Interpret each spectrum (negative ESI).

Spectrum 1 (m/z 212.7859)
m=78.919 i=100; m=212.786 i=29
Unassigned. Observed at 6.2 min. CE 77.

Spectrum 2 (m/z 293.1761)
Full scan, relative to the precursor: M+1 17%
m=221.155 i=100 C14H21O2- loss of C3H4O2; m=236.105 i=54 C13H16O4-•; m=220.146 i=53 C14H20O2-•; m=71.014 i=8 C3H3O2-; m=106.980 i=8; m=52.041 i=7; m=64.049 i=7
Formula only (level 4): ion C17H25O4-; adduct uncertain. Observed at 6.6 min. CE 77.

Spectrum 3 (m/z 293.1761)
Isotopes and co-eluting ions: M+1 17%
m=221.155 i=100 C14H21O2- loss of C3H4O2; m=236.106 i=63 C13H16O4-•; m=220.147 i=61 C14H20O2-•; m=71.014 i=9 C3H3O2-; m=206.191 i=7; m=55.035 i=7; m=54.036 i=6
The ion is best explained as C17H25O4-. Observed at 6.2 min. CE 77.

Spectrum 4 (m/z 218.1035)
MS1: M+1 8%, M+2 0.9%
m=88.040 i=100 C3H6NO2- loss of C6H10O3; m=146.083 i=88 C6H12NO3- loss of C3H4O2; m=71.050 i=21 C4H7O- loss of C5H9NO4; m=71.014 i=18 C3H3O2- loss of C6H13NO3; m=218.104 i=15 C9H16NO5- (precursor); m=59.014 i=7 C2H3O2- acetate or sugar cross-ring ion; m=99.045 i=6 C5H7O2- loss of C4H9NO3; m=59.968 i=4
Putatively pantothenic acid (C9H17NO5, [M-H]-): CC(C)(CO)C(O)C(=O)NCCC(=O)O. Class: Organooxygen compounds. Observed at 6.4 min. CE 77.

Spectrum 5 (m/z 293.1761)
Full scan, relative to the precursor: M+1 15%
m=221.155 i=100 C14H21O2- loss of C3H4O2; m=236.106 i=68 C13H16O4-•; m=220.148 i=46 C14H20O2-•; m=59.961 i=8
Ion C17H25O4-, likely [M-H]- of C17H26O4; structure open. Estimated probability 0.98. Observed at 6.4 min. CE 77.
Ranked candidates for C17H26O4 [M-H]-: CC(C)(C)C1=CC(O)(CCC(=O)O)C=C(C(C)(C)C)C1=O (0.36); CCOC(=O)C1=CC(O)(C(C)(C)C)C(=O)C(C(C)(C)C)=C1 (0.04); (3,5-ditert-butyl-4-hydroxyphenyl) 3-hydroxypropanoate, CC(C)(C)c1cc(OC(=O)CCO)cc(C(C)(C)C)c1O (0.04); other (0.56)

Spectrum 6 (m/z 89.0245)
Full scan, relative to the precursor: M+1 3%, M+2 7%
m=89.025 i=100 C3H5O3- (precursor); m=43.019 i=42 C2H3O- loss of CH2O2; m=41.003 i=7 C2HO- loss of CH4O2; m=81.903 i=7; m=63.084 i=5
Composition C3H5O3-; not identified further. Estimated probability 1.00. Observed at 6.6 min. CE 77.

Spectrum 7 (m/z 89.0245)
m=89.025 i=100 C3H5O3- (precursor); m=43.019 i=38 C2H3O- loss of CH2O2; m=41.003 i=11 C2HO- loss of CH4O2; m=68.972 i=8
Composition C3H5O3-; not identified further. Estimated probability 1.00. Observed at 6.2 min. CE 77.

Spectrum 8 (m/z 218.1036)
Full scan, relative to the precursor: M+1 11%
m=88.040 i=100 C3H6NO2- loss of C6H10O3; m=146.083 i=67 C6H12NO3- loss of C3H4O2; m=71.051 i=25 C4H7O- loss of C5H9NO4; m=80.917 i=19; m=218.104 i=15 C9H16NO5- (precursor); m=71.014 i=14 C3H3O2- loss of C6H13NO3; m=78.919 i=11; m=59.014 i=9 C2H3O2- acetate or sugar cross-ring ion; m=99.045 i=8 C5H7O2- loss of C4H9NO3; m=55.983 i=7; m=119.085 i=6; m=67.896 i=6
Neutral formula C9H17NO5 ([M-H]-); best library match pantothenic acid, SMILES C(=O)(NCCC(=O)O)C(O)C(C)(C)CO. A positional isomer or stereoisomer could give the same spectrum. Class: Organic oxygen compounds > Organooxygen compounds. Observed at 6.2 min. CE 77.

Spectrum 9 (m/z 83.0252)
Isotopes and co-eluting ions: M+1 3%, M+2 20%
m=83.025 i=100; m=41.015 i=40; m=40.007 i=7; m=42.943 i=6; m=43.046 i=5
Composition C3H3N2O-; not identified further. Estimated probability 1.00. Observed at 6.0 min. CE 77.

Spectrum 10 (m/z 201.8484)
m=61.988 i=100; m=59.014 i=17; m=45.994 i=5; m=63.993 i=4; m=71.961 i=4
Unknown. Observed at 6.6 min. CE 77.

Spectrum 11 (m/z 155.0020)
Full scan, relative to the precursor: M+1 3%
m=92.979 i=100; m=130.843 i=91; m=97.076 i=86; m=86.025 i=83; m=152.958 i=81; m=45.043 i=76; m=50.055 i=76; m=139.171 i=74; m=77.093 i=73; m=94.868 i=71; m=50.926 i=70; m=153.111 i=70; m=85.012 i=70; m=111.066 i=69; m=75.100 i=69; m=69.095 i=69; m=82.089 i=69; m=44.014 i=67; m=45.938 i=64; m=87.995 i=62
No confident match or formula. Observed at 6.5 min. CE 77.

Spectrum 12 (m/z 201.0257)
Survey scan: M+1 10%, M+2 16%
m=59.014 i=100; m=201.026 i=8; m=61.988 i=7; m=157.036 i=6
No annotation. Observed at 6.2 min. CE 77.

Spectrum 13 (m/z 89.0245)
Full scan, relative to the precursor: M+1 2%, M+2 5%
m=89.025 i=100 C3H5O3- (precursor); m=43.019 i=47 C2H3O- loss of CH2O2; m=41.003 i=8 C2HO- loss of CH4O2; m=44.923 i=6
Composition C3H5O3-; not identified further. Estimated probability 1.00. Observed at 6.0 min. CE 77.

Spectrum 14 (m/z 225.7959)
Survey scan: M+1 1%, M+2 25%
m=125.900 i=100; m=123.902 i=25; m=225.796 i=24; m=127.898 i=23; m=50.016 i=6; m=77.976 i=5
Not annotated. Observed at 6.1 min. CE 77.

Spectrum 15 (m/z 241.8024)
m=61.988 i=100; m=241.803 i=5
Unknown. Observed at 6.1 min. CE 77.

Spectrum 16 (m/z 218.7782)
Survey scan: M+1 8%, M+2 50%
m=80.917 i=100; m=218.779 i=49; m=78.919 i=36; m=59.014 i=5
No confident match or formula. Observed at 6.2 min. CE 77.

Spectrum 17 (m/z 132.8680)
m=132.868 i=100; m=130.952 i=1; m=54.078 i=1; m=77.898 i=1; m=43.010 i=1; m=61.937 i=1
Unknown. Observed at 6.2 min. CE 77.

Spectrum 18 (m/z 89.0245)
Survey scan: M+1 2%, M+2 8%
m=89.025 i=100 C3H5O3- (precursor); m=43.019 i=62 C2H3O- loss of CH2O2; m=41.003 i=11 C2HO- loss of CH4O2; m=43.923 i=6
Composition C3H5O3-; not identified further. Estimated probability 1.00. Observed at 6.5 min. CE 77.

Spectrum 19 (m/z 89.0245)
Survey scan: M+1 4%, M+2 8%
m=89.025 i=100 C3H5O3- (precursor); m=43.019 i=37 C2H3O- loss of CH2O2; m=62.005 i=5; m=74.886 i=5
Composition C3H5O3-; not identified further. Estimated probability 1.00. Observed at 6.4 min. CE 77.

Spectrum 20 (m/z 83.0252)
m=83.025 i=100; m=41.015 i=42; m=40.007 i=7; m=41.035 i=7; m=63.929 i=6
Composition C3H3N2O-; not identified further. Estimated probability 1.00. Observed at 6.3 min. CE 77.
Ranked candidates for C3H4N2O [M-H]-: 1,3-Dihydroimidazol-2-one, O=c1[nH]cc[nH]1 (0.30); 4H-1,3-oxazol-5-imine, N=C1CN=CO1 (0.05); Cyanoacetamide, N#CCC(N)=O (0.05); other (0.60)

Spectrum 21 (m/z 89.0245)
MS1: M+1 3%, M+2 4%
m=89.025 i=100 C3H5O3- (precursor); m=43.019 i=39 C2H3O- loss of CH2O2; m=41.003 i=7 C2HO- loss of CH4O2; m=78.920 i=4
Composition C3H5O3-; not identified further. Estimated probability 1.00. Observed at 5.9 min. CE 77.

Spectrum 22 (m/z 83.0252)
m=83.025 i=100 C3H3N2O- (precursor); m=41.015 i=33; m=40.007 i=9; m=68.002 i=8 C2N2O-•
Ion C3H3N2O-, likely [M-H]- of C3H4N2O; structure open. Estimated probability 0.99. Observed at 6.5 min. CE 77.
Ranked candidates for C3H4N2O [M-H]-: N-cyanoacetamide, CC(=O)NC#N (0.43); other (0.57)

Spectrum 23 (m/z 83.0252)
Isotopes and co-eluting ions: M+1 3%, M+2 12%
m=83.025 i=100 C3H3N2O- (precursor); m=41.015 i=43; m=40.007 i=7; m=68.002 i=7 C2N2O-•
Ion C3H3N2O-, likely [M-H]- of C3H4N2O; structure open. Estimated probability 0.99. Observed at 6.6 min. CE 77.
Ranked candidates for C3H4N2O [M-H]-: N-cyanoacetamide, CC(=O)NC#N (0.43); other (0.57)

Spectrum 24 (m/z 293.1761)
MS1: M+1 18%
m=221.155 i=100 C14H21O2- loss of C3H4O2; m=236.106 i=56 C13H16O4-•; m=220.147 i=55 C14H20O2-•; m=255.738 i=9; m=59.008 i=8; m=94.108 i=7; m=240.230 i=7
The ion is best explained as C17H25O4-. Observed at 6.4 min. CE 77.

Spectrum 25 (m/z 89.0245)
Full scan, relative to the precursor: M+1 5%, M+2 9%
m=89.025 i=100 C3H5O3- (precursor); m=43.019 i=49 C2H3O- loss of CH2O2; m=52.029 i=8; m=41.003 i=7 C2HO- loss of CH4O2
Composition C3H5O3-; not identified further. Estimated probability 1.00. Observed at 6.5 min. CE 77.

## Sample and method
Sample origin: Escherichia coli
Mass spectrometer: Thermo Orbitrap Exploris 240
Preparation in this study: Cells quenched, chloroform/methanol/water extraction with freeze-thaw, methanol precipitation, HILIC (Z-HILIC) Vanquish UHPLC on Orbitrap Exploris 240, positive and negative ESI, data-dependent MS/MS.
Time: 4 h
Material: bacterial cell pellet
Treatment: untreated growth control
Strain: clinical isolate
Dataset: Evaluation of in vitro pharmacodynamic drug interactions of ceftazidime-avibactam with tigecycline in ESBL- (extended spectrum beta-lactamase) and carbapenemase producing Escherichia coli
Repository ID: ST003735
